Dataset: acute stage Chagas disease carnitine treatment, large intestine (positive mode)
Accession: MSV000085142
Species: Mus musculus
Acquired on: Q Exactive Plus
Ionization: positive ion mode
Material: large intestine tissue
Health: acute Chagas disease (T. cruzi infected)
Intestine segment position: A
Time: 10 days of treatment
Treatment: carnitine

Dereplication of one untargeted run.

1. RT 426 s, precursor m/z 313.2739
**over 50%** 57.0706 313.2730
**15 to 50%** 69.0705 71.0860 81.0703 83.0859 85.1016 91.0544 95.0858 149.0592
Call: The ion is C19H37O3+. Likely class: Glycerolipids.
Peak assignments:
- 57.0706 C4H9+
- 69.0705 C5H9+
- 71.0860 C5H11+
- 81.0703 C6H9+
- 83.0859 C6H11+
- 85.1016 C6H13+
- 91.0544 C7H7+
- 95.0858 C7H11+
- 313.2730 C19H37O3+ precursor

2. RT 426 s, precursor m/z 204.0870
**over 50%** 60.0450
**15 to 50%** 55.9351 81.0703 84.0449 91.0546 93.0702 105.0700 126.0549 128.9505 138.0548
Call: The ion is C8H14NO5+.
Structure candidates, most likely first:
- N-acetylglucosamine, CC(=O)NC1C(O)OC(CO)C(O)C1O as [M+H-H2O]+, p=0.12
- N-Acetyl-glucopyranosylamine, CC(=O)NC1OC(CO)C(O)C(O)C1O as [M+H-H2O]+, p=0.08
- CC1=NC2C(O1)OC(CO)C(O)C2O as [M+H]+, p=0.05
- not listed, p=0.75
Peak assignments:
- 60.0450 C2H6NO+
- 81.0703 C6H9+
- 84.0449 C4H6NO+
- 91.0546 C7H7+
- 93.0702 C7H9+
- 126.0549 C6H8NO2+ loss of C2H6O3
- 138.0548 C7H8NO2+ loss of CH6O3

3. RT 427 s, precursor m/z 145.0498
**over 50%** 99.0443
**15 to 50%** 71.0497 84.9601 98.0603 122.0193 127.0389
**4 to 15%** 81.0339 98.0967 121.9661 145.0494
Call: The ion is C6H9O4+.
Peak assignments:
- 71.0497 C4H7O+ loss of C2H2O3
- 81.0339 C5H5O+ loss of CH2O2 + H2O
- 99.0443 C5H7O2+ loss of CH2O2
- 127.0389 C6H7O3+ loss of H2O
- 145.0494 C6H9O4+ precursor
